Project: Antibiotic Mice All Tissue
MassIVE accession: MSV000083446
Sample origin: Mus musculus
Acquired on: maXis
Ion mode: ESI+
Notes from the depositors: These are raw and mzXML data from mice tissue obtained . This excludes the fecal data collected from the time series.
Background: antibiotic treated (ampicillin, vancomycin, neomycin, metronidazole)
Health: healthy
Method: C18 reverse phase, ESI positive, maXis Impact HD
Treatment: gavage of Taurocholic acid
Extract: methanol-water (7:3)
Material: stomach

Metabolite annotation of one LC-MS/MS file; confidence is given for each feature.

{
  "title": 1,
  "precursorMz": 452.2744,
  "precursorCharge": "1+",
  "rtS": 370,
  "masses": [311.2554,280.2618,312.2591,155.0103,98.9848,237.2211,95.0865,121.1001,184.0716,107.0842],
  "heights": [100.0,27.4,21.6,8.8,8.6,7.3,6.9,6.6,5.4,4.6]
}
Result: The ion is C21H43NO7P+. Confidence 1.00.
Peak formulas, by exact mass: 95.0865 C7H11+; 98.9848 H4O4P+; 107.0842 C8H11+; 121.1001 C9H13+; 155.0103 C3H8O5P+; 184.0716 C5H15NO4P+; 237.2211 C16H29O+; 280.2618 C18H34NO+ (loss of C3H9O6P); 311.2554 C19H35O3+ (loss of C2H8NO4P)

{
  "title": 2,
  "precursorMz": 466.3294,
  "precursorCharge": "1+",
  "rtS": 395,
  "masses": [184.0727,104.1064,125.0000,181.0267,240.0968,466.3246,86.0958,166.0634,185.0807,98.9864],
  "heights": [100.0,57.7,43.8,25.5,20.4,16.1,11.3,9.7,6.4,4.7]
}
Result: Ion C23H49NO6P+, likely [M+H]+ of C23H48NO6P; structure open. Likely class: Glycerophospholipids. Confidence 0.98.
Peak formulas, by exact mass: 86.0958 C5H12N+; 104.1064 C5H14NO+; 125.0000 C2H6O4P+; 166.0634 C5H13NO3P+; 184.0727 C5H15NO4P+; 466.3246 C23H49NO6P+ (precursor)

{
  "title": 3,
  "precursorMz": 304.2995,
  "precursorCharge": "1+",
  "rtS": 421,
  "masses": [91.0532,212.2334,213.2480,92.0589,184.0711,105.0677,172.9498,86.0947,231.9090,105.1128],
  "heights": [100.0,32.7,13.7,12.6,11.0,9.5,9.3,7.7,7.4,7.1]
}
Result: The ion is C21H38N+. Likely class: Benzene and substituted derivatives. Confidence 0.99.
Peak formulas, by exact mass: 91.0532 C7H7+

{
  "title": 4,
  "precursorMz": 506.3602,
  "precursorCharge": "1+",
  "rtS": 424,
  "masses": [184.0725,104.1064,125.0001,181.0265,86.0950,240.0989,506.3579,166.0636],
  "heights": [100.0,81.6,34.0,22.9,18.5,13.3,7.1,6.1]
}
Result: The ion is C26H53NO6P+. Likely class: Glycerophospholipids. Confidence 1.00.
Peak formulas, by exact mass: 104.1064 C5H14NO+; 125.0001 C2H6O4P+; 181.0265 C5H10O5P+; 184.0725 C5H15NO4P+; 240.0989 C8H19NO5P+; 506.3579 C26H53NO6P+ (precursor)

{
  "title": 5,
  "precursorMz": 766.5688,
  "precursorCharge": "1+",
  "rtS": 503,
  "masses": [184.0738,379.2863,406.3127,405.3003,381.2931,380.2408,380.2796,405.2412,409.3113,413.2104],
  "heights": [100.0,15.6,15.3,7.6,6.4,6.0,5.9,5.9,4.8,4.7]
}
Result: [M+H]+ of PC O-36:5, C44H80NO7P (rule-based lipid annotation). Only the total of carbons and double bonds is known.
Peak formulas, by exact mass: 184.0738 C5H15NO4P+; 380.2796 C22H38NO4+; 405.3003 C25H41O4+; 409.3113 C28H41O2+

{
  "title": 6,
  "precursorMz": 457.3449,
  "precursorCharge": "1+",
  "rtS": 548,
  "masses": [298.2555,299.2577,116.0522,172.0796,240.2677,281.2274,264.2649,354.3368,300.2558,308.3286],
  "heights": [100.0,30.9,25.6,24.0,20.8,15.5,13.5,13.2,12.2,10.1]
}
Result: Ion C25H49N2O3S+, likely [M+H]+ of C25H48N2O3S; structure open. Likely class: Carboxylic acids and derivatives. Confidence 0.93.
Peak formulas, by exact mass: 116.0522 C5H10NS+; 172.0796 C8H14NOS+; 240.2677 C16H34N+; 281.2274 C18H33S+ (loss of C7H16N2O3); 298.2555 C18H36NS+ (loss of C7H13NO3); 308.3286 C21H42N+ (loss of C4H7NO3S); 354.3368 C22H44NO2+ (loss of C3H5NOS)

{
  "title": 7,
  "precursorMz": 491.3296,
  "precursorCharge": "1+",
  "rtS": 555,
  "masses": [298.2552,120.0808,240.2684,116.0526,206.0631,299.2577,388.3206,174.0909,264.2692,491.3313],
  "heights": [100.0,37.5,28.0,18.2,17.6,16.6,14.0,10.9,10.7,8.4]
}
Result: Ion C28H47N2O3S+, likely [M+H]+ of C28H46N2O3S; structure open. Likely class: Carboxylic acids and derivatives. Confidence 0.98.
Peak formulas, by exact mass: 116.0526 C5H10NS+; 120.0808 C8H10N+; 174.0909 C11H12NO+; 206.0631 C11H12NOS+; 240.2684 C16H34N+; 264.2692 C18H34N+; 298.2552 C18H36NS+ (loss of C10H11NO3); 388.3206 C25H42NO2+ (loss of C3H5NOS); 491.3313 C28H47N2O3S+ (precursor)
Candidates for C28H46N2O3S [M+H]+, with the chance of each: CCCCCCCCCCCCCCCC1NC(C(=O)NC(Cc2ccccc2)C(=O)O)CS1 (in silico): 0.19; something else: 0.81

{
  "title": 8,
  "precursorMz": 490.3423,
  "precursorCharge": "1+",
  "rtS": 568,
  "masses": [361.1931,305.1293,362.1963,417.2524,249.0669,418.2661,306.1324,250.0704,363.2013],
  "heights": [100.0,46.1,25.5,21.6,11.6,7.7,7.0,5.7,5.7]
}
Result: The ion is C29H49NO3P+. This ion alone may not settle the call. Confidence 0.91.
Peak formulas, by exact mass: 249.0669 C13H14O3P+; 305.1293 C17H22O3P+ (loss of C12H27N); 361.1931 C21H30O3P+ (loss of C8H19N); 417.2524 C25H38O3P+ (loss of C4H11N)

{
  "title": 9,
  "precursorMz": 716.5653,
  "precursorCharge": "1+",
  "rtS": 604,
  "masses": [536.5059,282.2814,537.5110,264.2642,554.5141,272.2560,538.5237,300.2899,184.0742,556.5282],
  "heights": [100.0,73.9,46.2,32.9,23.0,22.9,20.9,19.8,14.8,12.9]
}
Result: Ion C40H78NO9+, likely [M+H]+ of C40H77NO9; structure open. Likely class: Sphingolipids. Confidence 0.94.
Peak formulas, by exact mass: 184.0742 C12H10NO+; 272.2560 C16H34NO2+; 300.2899 C18H38NO2+; 536.5059 C34H66NO3+ (loss of C6H12O6); 554.5141 C34H68NO4+ (loss of C6H10O5); 556.5282 C34H70NO4+ (loss of C6H8O5)

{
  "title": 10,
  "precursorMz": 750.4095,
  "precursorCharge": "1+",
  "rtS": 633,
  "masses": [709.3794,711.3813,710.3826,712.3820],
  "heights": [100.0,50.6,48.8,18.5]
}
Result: Ion C42H50F2N9O2+; neutral C42H49F2N9O2, RDBE 22; structure open.
Peak formulas, by exact mass: 709.3794 C40H47F2N8O2+ (loss of C2H3N)

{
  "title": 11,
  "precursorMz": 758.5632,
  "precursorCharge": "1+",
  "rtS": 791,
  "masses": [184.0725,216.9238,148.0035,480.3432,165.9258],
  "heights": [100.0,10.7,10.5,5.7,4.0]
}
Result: Ion C42H81NO8P+, likely [M+H]+ of C42H80NO8P; structure open. Confidence 0.91.
Peak formulas, by exact mass: 184.0725 C5H15NO4P+; 480.3432 C24H51NO6P+
